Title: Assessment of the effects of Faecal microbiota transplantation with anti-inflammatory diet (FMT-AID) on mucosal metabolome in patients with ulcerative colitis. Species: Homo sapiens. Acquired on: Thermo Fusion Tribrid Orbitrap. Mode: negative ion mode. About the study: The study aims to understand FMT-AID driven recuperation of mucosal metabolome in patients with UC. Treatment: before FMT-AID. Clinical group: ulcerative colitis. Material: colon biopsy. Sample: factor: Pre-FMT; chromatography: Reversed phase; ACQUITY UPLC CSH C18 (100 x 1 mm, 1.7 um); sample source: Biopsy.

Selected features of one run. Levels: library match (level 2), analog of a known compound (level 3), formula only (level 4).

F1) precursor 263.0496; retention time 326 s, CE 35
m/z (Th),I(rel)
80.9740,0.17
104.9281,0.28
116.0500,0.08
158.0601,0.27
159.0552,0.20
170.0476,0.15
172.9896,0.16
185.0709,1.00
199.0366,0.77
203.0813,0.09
No confident match or formula.

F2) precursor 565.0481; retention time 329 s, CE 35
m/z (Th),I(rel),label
78.9585,0.48,O3P-
96.9690,0.28,H2O4P-
111.0192,0.06,C4H3N2O2-
158.9245,0.13,
211.0002,0.11,C5H8O7P-
241.0106,0.14,C6H10O8P-
272.9561,0.08,
323.0270,1.00,C9H12N2O9P-
384.9826,0.08,C9H11N2O11P2-
565.0451,0.66,C15H23N2O17P2- (precursor)
C15H24N2O17P2, seen as [M-H]-. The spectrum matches Uridine diphosphate glucose, O=c1nc(O)ccn1C1OC(COP(=O)(O)OP(=O)(O)OC2OC(CO)C(O)C(O)C2O)C(O)C1O (MSI level 2). No standard was run, so an isomer is possible. Compound class: Nucleosides, nucleotides, and analogues > Pyrimidine nucleotides.

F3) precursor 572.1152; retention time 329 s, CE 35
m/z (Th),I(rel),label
78.9585,0.08,O3P-
96.9688,0.04,
111.0194,0.08,C4H3N2O2-
134.0464,1.00,C5H4N5-
192.9897,0.04,C5H6O6P-
211.0002,0.14,C5H8O7P-
323.0268,0.05,
328.0442,0.08,
437.0588,0.05,
572.1121,0.59,C19H23N7O12P- (precursor)
Ion C19H23N7O12P-, likely [M-H]- of C19H24N7O12P; structure open. Estimated probability 0.99.
Chance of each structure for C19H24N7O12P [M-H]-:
  Nc1ncnc2c1ncn2C1OC(CO)C(OP(=O)(O)OCC2OC(n3ccc(=O)[nH]c3=O)C(O)C2O)C1O (48%)
  Uridylyladenosine, Nc1ncnc2c1ncn2C1OC(COP(=O)(O)OC2C(CO)OC(n3ccc(=O)[nH]c3=O)C2O)C(O)C1O (15%)
  Nc1ncnc2c1ncn2C1OC(CO)C(O)C1OP(=O)(O)OCC1OC(n2ccc(=O)[nH]c2=O)C(O)C1O (7%)
  Nc1ncnc2c1ncn2C1OC(COP(=O)(O)OC2C(O)C(CO)OC2n2ccc(O)nc2=O)C(O)C1O (5%)
  not listed (25%)

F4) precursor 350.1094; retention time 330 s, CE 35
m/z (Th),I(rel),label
87.0081,1.00,C3H3O3-
98.0604,0.30,C5H8NO-
99.0333,0.05,
100.0397,0.05,C4H6NO2-
129.9371,0.05,
148.8118,0.09,
148.8203,0.05,
170.0447,0.17,C7H8NO4-
260.0195,0.07,
Ion C13H20NO10-, likely [M-H]- of C13H21NO10; structure open. Likely class: Organooxygen compounds. Estimated probability 0.94.
Chance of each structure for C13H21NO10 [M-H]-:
  N-Acetyl-9-O-acetylneuraminic acid, CC(=O)NC1C(O)CC(O)(C(=O)O)OC1C(O)C(O)COC(C)=O (47%)
  7-O-Acetyl-N-acetylneuraminic acid, CC(=O)NC1C(O)CC(O)(C(=O)O)OC1C(OC(C)=O)C(O)CO (10%)
  CC(=O)NC(C(O)CC(=O)C(=O)O)C(O)C(O)C(O)COC(C)=O (5%)
  CC(=O)NC1C(O)CC(O)(C(=O)O)OC1C(O)C(CO)OC(C)=O (4%)
  CC(=O)NC1C(OC(C)=O)CC(O)(C(=O)O)OC1C(O)C(O)CO (3%)
  not listed (31%)

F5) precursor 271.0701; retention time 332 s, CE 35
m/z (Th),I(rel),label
74.0242,0.10,C2H4NO2-
116.0498,0.32,C8H6N-
130.0654,0.06,C9H8N-
142.0652,0.11,C10H8N-
159.0917,0.10,C10H11N2-
186.0555,0.02,
203.0815,1.00,C11H11N2O2-
225.0634,0.28,C11H10N2NaO2-
271.0689,0.02,C12H12N2NaO4- (precursor)
Composition C12H12N2NaO4-; not identified further. Another ion of the same compound would help confirm this. Estimated probability 0.95.
